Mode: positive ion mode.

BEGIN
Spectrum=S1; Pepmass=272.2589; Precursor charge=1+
258.1396 <7>
255.2536 <35>
254.2472 <100> = C16H32NO+
251.0956 <5>
248.1779 <15>
245.0646 <8>
237.2167 <4>
237.1441 <6>
236.2364 <13> = C16H30N+
235.2196 <12>
225.2378 <6>
224.2393 <16> = C15H30N+
219.0568 <6>
215.2653 <6>
213.1608 <9>
195.1426 <7>
189.1208 <6>
177.1270 <8>
169.0697 <6>
160.0293 <8>
156.9934 <7>
152.0597 <6>
146.0593 <8>
139.0087 <7>
137.0198 <11>
136.0802 <10>
129.9665 <4>
128.1428 <5> = C8H18N+
117.0527 <9>
109.1076 <5>
107.0833 <8>
105.0355 <8>
97.0657 <6> = C6H9O+
94.0806 <7>
END
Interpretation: Composition C16H34NO2+; not identified further. (p = 0.97). Observed at 363 s.

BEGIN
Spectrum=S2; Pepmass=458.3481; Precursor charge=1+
458.3472 <100> = precursor
456.3328 <21>
456.2427 <1>
381.2541 <2>
354.2685 <1>
353.2703 <1> = C21H37O4+
316.2630 <1>
315.2534 <3> = C18H35O4+
295.2249 <2> = C18H31O3+
279.2342 <2> = C18H31O2+
277.2153 <5>
251.2383 <1> = C17H31O+
179.1464 <1>
173.1203 <1>
164.0379 <3>
161.1307 <1> = C12H17+
159.1172 <1> = C12H15+
149.1317 <1> = C11H17+
146.0271 <2>
144.1033 <3> = C7H14NO2+
137.1337 <1> = C10H17+
137.0990 <1>
135.1157 <2> = C10H15+
123.1179 <1> = C9H15+
122.0277 <2>
95.0857 <2> = C7H11+
85.0286 <9> = C4H5O2+
END
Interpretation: [M+H]+ of CAR 18:1;O2, C25H47NO6 (rule-based lipid annotation). Observed at 375 s.

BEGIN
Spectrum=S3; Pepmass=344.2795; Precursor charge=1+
344.2813 <100> = precursor
342.3492 <4>
342.2636 <10>
328.1529 <4>
326.1732 <5>
323.1443 <4>
307.2150 <3>
300.1367 <2>
293.2144 <3>
292.7196 <3>
291.1999 <3>
285.2054 <14> = C16H29O4+
283.1714 <2>
264.1606 <3>
239.1440 <5>
223.1718 <7>
199.1562 <3>
199.0190 <3>
194.8069 <2>
190.1569 <2>
185.1015 <3>
183.1756 <4> = C12H23O+
164.1525 <3>
160.0443 <3>
159.1138 <4>
143.0803 <2>
141.0266 <3>
135.1185 <3>
131.0852 <2> = C10H11+
121.1019 <3> = C9H13+
117.0648 <3>
116.0434 <3>
112.1122 <2> = C7H14N+
95.0830 <3>
85.0282 <33> = C4H5O2+
83.0855 <2> = C6H11+
END
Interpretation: Composition C19H38NO4+; not identified further. (p = 0.97). Observed at 363 s.

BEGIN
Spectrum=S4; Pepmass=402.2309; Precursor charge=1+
402.2306 <100> = precursor
400.3039 <9>
400.2575 <6>
400.2100 <7>
387.2223 <4>
385.2177 <3>
383.3307 <4>
311.1798 <4>
302.2140 <4>
280.2382 <5>
279.2332 <14> = C18H31O2+
278.2179 <12>
277.2154 <63> = C18H29O2+
275.2079 <5>
260.2092 <5>
259.2021 <6>
249.2215 <8> = C17H29O+
241.1827 <14>
239.1678 <5>
223.1695 <9> = C14H23O2+
173.1359 <3> = C10H21S+
164.0387 <11> = C5H10NO3S+
149.1320 <6> = C11H17+
147.1156 <5> = C11H15+
145.1043 <7> = C8H17S+
143.0869 <4> = C11H11+
137.1337 <6> = C10H17+
137.0973 <9> = C9H13O+
135.1175 <7> = C10H15+
131.0891 <4> = C7H15S+
126.0230 <23> = C2H8NO3S+
122.0274 <10> = C3H8NO2S+
121.1016 <14> = C9H13+
109.0989 <6>
105.0702 <4> = C8H9+
81.0698 <6> = C6H9+
END
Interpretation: Composition C20H36NO5S+; not identified further. Likely class: Fatty Acyls. (p = 0.91). Observed at 354 s.

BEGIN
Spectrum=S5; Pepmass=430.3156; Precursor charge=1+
430.3167 <100> = precursor
428.3275 <6>
428.2980 <6>
415.3230 <6>
414.3146 <3>
413.3041 <14>
395.2872 <3>
353.2294 <3> = C20H33O5+
343.2231 <5>
325.2400 <4>
325.2166 <4>
311.2296 <2>
293.2501 <5> = C19H33O2+
287.2230 <12> = C16H31O4+
269.1700 <2>
267.1937 <7> = C16H27O3+
249.1806 <3>
233.1944 <3>
223.2084 <3>
187.1468 <3> = C14H19+
159.1176 <6> = C12H15+
153.1236 <3>
147.1174 <5> = C11H15+
145.1044 <4>
144.1010 <4> = C7H14NO2+
141.1307 <4>
139.1120 <3> = C9H15O+
137.1336 <4> = C10H17+
131.0846 <3> = C10H11+
130.0530 <3>
125.0962 <2> = C8H13O+
123.1176 <3> = C9H15+
122.0276 <5>
95.0838 <2> = C7H11+
85.0285 <11> = C4H5O2+
81.0698 <3> = C6H9+
END
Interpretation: Level 3: CAR 16:1;O2 | C23H43NO6 | [M+H]+. Observed at 349 s.

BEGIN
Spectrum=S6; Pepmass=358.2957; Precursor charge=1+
358.2953 <100> = precursor
356.3502 <15>
356.2775 <39>
356.2251 <4>
356.1701 <3>
339.2334 <3>
328.1148 <4>
326.1246 <3>
325.2264 <4>
306.1871 <3>
305.7142 <3>
299.2227 <13> = C17H31O4+
297.1764 <3>
283.2677 <4>
277.2112 <4>
271.1746 <4>
262.1345 <3>
244.1814 <3>
244.0799 <3>
233.1956 <4>
228.0274 <3>
221.1529 <4>
217.8944 <4>
215.1949 <3>
201.1532 <3>
195.1340 <5>
175.1072 <5>
161.0910 <4>
160.0442 <7>
151.1439 <3>
144.1007 <6> = C7H14NO2+
130.0836 <5>
110.0715 <3>
99.0788 <3> = C6H11O+
85.0282 <27> = C4H5O2+
84.0828 <5>
END
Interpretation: [M+H]+ of CAR 13:0, C20H39NO4 (rule-based lipid annotation). Observed at 383 s.

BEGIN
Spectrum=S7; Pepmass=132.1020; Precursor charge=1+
132.1011 <100> = precursor
126.9756 <7>
114.0546 <7>
113.9632 <7>
86.0953 <91> = C5H12N+
END
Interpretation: Likely formula C6H13NO2 ([M+H]+, ion C6H14NO2+). (p = 0.99). Observed at 350 s.
Ranked candidates for C6H13NO2 [M+H]+: Leucine, CC(C)CC(N)C(=O)O 0.45; Isoleucine, CCC(C)C(N)C(=O)O 0.10; other 0.45

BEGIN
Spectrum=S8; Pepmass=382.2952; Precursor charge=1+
382.2933 <100> = precursor
380.2899 <9>
372.6844 <4>
372.1999 <4>
367.3109 <4>
366.1840 <5>
365.3232 <4>
363.2565 <6>
363.1866 <4>
345.2069 <4>
342.1731 <4>
331.2437 <6>
326.0610 <4>
323.2227 <4> = C19H31O4+
318.1903 <4>
241.1463 <5>
239.1024 <4>
215.1827 <5>
197.0792 <4> = C10H13O4+
195.1763 <4>
171.0689 <4>
163.1084 <7>
163.0698 <4>
160.0389 <4>
147.1189 <5>
145.1046 <7>
144.1026 <4> = C7H14NO2+
135.0800 <5> = C9H11O+
130.0511 <15> = C5H8NO3+
122.0248 <5> = C6H4NO2+
111.1161 <4> = C8H15+
111.0436 <4> = C6H7O2+
109.1011 <8> = C8H13+
103.0401 <3> = C4H7O3+
85.0279 <7> = C4H5O2+
81.0681 <5> = C6H9+
END
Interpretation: Lipid: CAR 15:2 (C22H39NO4, [M+H]+). Observed at 367 s.

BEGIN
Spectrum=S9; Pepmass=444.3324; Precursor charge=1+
444.3310 <100> = precursor
442.3560 <12>
442.3207 <5>
442.2794 <5>
442.1939 <3>
429.3007 <8>
428.2307 <4>
427.2765 <6>
426.2255 <4>
425.2749 <3>
411.2930 <3>
367.2469 <4> = C21H35O5+
339.2551 <7>
335.2184 <3>
327.2565 <3>
323.2542 <3> = C20H35O3+
305.2466 <4>
301.2346 <10> = C17H33O4+
291.2285 <3>
253.1415 <3>
239.1977 <2> = C15H27O2+
237.2160 <3>
229.1102 <3>
221.1542 <4> = C14H21O2+
207.1738 <3> = C14H23O+
196.1467 <3>
187.1110 <3> = C13H15O+
181.1604 <3> = C12H21O+
166.0503 <4> = C8H8NO3+
165.0897 <9> = C10H13O2+
149.1340 <3> = C11H17+
149.0956 <3> = C10H13O+
144.1035 <3> = C7H14NO2+
135.1187 <4>
131.0842 <3> = C10H11+
85.0272 <10> = C4H5O2+
END
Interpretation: Lipid: CAR 17:1;O2 (C24H45NO6, [M+H]+). Observed at 356 s.

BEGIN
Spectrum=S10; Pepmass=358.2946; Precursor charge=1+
358.2948 <100> = precursor
356.3568 <7>
356.2788 <70>
356.2260 <8>
353.1910 <4>
345.1754 <4>
343.7011 <3>
343.2366 <5>
334.1698 <6>
331.6523 <3>
316.6712 <3>
314.1180 <4>
314.0911 <4>
299.2205 <14> = C17H31O4+
297.2030 <5>
284.1877 <4>
277.2169 <10> = C18H29O2+
277.1472 <4>
267.0248 <4>
239.1714 <5>
226.1061 <4>
220.0008 <4>
169.0774 <3>
161.1016 <5>
158.0651 <4>
151.1137 <4>
147.1168 <5> = C11H15+
144.1022 <5> = C7H14NO2+
132.0943 <5>
126.0211 <4>
110.0799 <4>
108.0441 <3> = C6H6NO+
108.0117 <3>
98.0624 <3>
85.0281 <42> = C4H5O2+
81.0702 <6> = C6H9+
END
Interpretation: Level 3: CAR 13:0 | C20H39NO4 | [M+H]+. Observed at 380 s.

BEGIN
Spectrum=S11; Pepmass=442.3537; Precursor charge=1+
442.3529 <100> = precursor
440.3338 <5>
440.2806 <1>
440.2362 <1>
440.1847 <1>
426.2566 <1>
422.3241 <1>
361.2498 <1>
330.1773 <1>
301.2128 <1>
293.2110 <1>
289.2175 <1>
264.2393 <1>
263.2423 <1>
259.2029 <1>
253.1488 <1>
245.2262 <1>
205.0895 <1>
181.1646 <1>
179.1442 <1> = C12H19O+
161.1376 <1>
161.0939 <1>
160.0434 <1>
149.0977 <1>
144.1028 <2> = C7H14NO2+
143.0838 <1> = C11H11+
139.1152 <1>
135.1158 <1> = C10H15+
133.0987 <1>
121.1008 <1> = C9H13+
109.1009 <1> = C8H13+
99.0809 <1> = C6H11O+
97.1033 <1>
85.0289 <10> = C4H5O2+
83.0863 <1> = C6H11+
81.0684 <1> = C6H9+
END
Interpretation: Level 3: CAR 18:1;O | C25H47NO5 | [M+H]+. Only the carbons, unsaturation and extra oxygens of the chain are known. Observed at 364 s.

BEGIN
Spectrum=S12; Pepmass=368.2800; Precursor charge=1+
368.2794 <100> = precursor
366.2648 <3>
349.2054 <1>
329.1845 <1>
324.1364 <2>
322.2357 <1> = C19H32NO3+
309.2112 <2>
307.1126 <1>
232.9836 <1>
231.1842 <1>
205.1553 <1>
189.1616 <2> = C14H21+
181.0737 <1>
180.0717 <1>
174.0618 <1>
162.0210 <1>
160.0445 <1>
144.1005 <2> = C7H14NO2+
123.1163 <1> = C9H15+
95.0852 <2> = C7H11+
86.0314 <2>
85.0662 <1> = C5H9O+
85.0282 <20> = C4H5O2+
END
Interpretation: Composition C21H38NO4+; not identified further. (p = 0.90). Observed at 361 s.

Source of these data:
Species: Mus musculus
Instrument: maXis
Preparation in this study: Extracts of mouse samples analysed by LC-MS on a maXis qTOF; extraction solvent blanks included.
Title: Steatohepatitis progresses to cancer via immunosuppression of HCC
